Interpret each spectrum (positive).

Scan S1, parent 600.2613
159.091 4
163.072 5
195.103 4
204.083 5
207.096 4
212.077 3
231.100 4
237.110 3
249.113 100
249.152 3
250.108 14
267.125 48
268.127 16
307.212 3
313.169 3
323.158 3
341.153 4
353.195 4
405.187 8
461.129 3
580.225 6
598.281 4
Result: Ion formula C28H42NO13+; adduct and structure open. It comes off at 163 s.
Peak assignments: m/z 195.103 C11H15O3+; m/z 249.113 C14H17O4+; m/z 250.108 C13H16NO4+; m/z 353.195 C19H29O6+; m/z 405.187 C22H29O7+

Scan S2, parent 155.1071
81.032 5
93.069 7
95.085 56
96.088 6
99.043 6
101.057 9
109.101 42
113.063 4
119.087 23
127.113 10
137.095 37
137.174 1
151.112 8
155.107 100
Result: Ion C9H15O2+, likely [M+H]+ of C9H14O2; structure open. It comes off at 213 s.
Peak assignments: m/z 81.032 C5H5O+ loss of C4H10O; m/z 93.069 C7H9+ loss of C2H6O2; m/z 95.085 C7H11+ loss of C2H4O2; m/z 99.043 C5H7O2+ loss of C4H8; m/z 109.101 C8H13+ loss of CH2O2; m/z 127.113 C8H15O+ loss of CO; m/z 137.095 C9H13O+ loss of H2O; m/z 155.107 C9H15O2+ (precursor)
Ranked candidates for C9H14O2 [M+H]+: 0.13 5-pent-1-enyloxolan-2-one, CCCC=CC1CCC(=O)O1; 0.04 5-(3-methylbut-1-enyl)oxolan-2-one, CC(C)C=CC1CCC(=O)O1; 0.83 not listed

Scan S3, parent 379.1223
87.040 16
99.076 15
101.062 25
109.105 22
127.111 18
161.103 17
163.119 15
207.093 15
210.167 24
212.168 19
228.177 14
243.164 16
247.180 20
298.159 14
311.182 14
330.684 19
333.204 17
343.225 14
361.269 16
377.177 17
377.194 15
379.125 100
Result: No annotation. It comes off at 233 s.

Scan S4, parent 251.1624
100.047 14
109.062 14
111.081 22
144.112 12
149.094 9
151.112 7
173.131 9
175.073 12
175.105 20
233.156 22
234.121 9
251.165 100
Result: Not annotated. It comes off at 238 s.

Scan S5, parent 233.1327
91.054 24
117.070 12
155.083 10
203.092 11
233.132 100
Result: Ion formula C18H17+; adduct and structure open. It comes off at 269 s.
Peak assignments: m/z 91.054 C7H7+; m/z 117.070 C9H9+; m/z 233.132 C18H17+ (precursor)

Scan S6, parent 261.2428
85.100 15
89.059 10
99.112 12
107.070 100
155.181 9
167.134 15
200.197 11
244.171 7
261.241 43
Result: Ion C15H33O3+, likely [M+H]+ of C15H32O3; structure open. Likely class: Organooxygen compounds. It comes off at 301 s.
Peak assignments: m/z 85.100 C6H13+; m/z 107.070 C4H11O3+; m/z 261.241 C15H33O3+ (precursor)
Ranked candidates for C15H32O3 [M+H]+: 0.26 2-(2-undecoxyethoxy)ethanol, CCCCCCCCCCCOCCOCCO; 0.04 2-(2-undecan-2-yloxyethoxy)ethanol, CCCCCCCCCC(C)OCCOCCO; 0.70 not listed

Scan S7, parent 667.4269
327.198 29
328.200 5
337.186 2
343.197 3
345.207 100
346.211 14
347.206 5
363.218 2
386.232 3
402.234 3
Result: Ion formula C32H68NaO8S2+; adduct and structure open. Another ion of the same compound would help confirm this. It comes off at 309 s.

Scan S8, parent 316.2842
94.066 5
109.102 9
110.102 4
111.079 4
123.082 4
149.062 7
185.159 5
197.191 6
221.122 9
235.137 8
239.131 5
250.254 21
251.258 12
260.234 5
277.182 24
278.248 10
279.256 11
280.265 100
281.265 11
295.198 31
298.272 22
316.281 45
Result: Ion formula C18H38NO3+; adduct and structure open. It comes off at 312 s.
Peak assignments: m/z 94.066 C6H8N+; m/z 111.079 C7H11O+; m/z 197.191 C13H25O+; m/z 250.254 C17H32N+ loss of CH6O3; m/z 280.265 C18H34NO+ loss of 2 H2O; m/z 298.272 C18H36NO2+ loss of H2O; m/z 316.281 C18H38NO3+ (precursor)
Ranked candidates for C18H37NO3 [M+H]+: 0.15 Prosopine, CC(O)CCCCCCCCCCC1CCC(O)C(CO)N1; 0.85 not listed

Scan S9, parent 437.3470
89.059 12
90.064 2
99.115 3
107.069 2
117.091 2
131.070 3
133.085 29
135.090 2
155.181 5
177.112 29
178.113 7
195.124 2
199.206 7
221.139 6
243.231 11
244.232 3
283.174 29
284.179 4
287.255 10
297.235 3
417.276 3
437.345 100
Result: Ion C23H49O7+, likely [M+H]+ of C23H48O7; structure open. Likely class: Organooxygen compounds. It comes off at 328 s.
Peak assignments: m/z 89.059 C4H9O2+; m/z 107.069 C4H11O3+; m/z 117.091 C6H13O2+; m/z 131.070 C6H11O3+; m/z 133.085 C6H13O3+; m/z 177.112 C8H17O4+; m/z 195.124 C8H19O5+; m/z 199.206 C13H27O+; m/z 221.139 C10H21O5+; m/z 243.231 C15H31O2+; m/z 283.174 C12H27O7+; m/z 437.345 C23H49O7+ (precursor)
Ranked candidates for C23H48O7 [M+H]+: 0.40 CCCCCCCCCCCOCCOCCOCCOCCOCCOCCO; 0.60 not listed

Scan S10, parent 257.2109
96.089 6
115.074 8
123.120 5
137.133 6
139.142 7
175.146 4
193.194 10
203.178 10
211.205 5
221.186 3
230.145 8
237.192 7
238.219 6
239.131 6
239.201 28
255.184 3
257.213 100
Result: Ion C15H29O3+, likely [M+H]+ of C15H28O3; structure open. It comes off at 336 s.
Peak assignments: m/z 137.133 C10H17+; m/z 193.194 C14H25+ loss of CH2O2 + H2O; m/z 203.178 C15H23+ loss of 3 H2O; m/z 211.205 C14H27O+ loss of CH2O2; m/z 239.201 C15H27O2+ loss of H2O; m/z 257.213 C15H29O3+ (precursor)
Ranked candidates for C15H28O3 [M+H]+: 0.05 4-oxo-pentadecanoic acid, CCCCCCCCCCCC(=O)CCC(=O)O; 0.04 14-keto pentadecanoic acid, CC(=O)CCCCCCCCCCCCC(=O)O; 0.04 11-keto pentadecanoic acid, CCCCC(=O)CCCCCCCCCC(=O)O; 0.87 not listed

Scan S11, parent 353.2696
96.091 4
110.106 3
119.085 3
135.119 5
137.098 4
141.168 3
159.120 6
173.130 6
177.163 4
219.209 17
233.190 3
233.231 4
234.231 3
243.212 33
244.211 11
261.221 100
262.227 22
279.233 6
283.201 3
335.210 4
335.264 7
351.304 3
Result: Ion C21H37O4+, likely [M+H]+ of C21H36O4; structure open. It comes off at 360 s.
Peak assignments: m/z 219.209 C16H27+; m/z 261.221 C18H29O+ loss of C3H8O3; m/z 279.233 C18H31O2+ loss of C3H6O2

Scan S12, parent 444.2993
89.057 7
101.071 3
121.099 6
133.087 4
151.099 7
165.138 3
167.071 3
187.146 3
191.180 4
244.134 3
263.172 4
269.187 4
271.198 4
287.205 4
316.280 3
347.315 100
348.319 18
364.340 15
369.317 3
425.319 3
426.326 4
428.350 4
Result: Ion C20H46NO7S+, likely [M+NH4]+ of C20H42O7S; structure open. Likely class: Organic sulfuric acids and derivatives. It comes off at 390 s.
Peak assignments: m/z 191.180 C14H23+; m/z 347.315 C20H43O4+ loss of H3NO3S
Ranked candidates for C20H42O7S [M+NH4]+: 0.50 2-[2-(2-tetradecoxyethoxy)ethoxy]ethyl hydrogen sulfate, CCCCCCCCCCCCCCOCCOCCOCCOS(=O)(=O)O; 0.50 not listed

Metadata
Organism: Homo sapiens
MS platform: maXis
Preparation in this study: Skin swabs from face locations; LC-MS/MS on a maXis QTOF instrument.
Run details: treatment: Colgate facial cleanser; material: facial skin swab; time: day 14, 24 hours after use
Title: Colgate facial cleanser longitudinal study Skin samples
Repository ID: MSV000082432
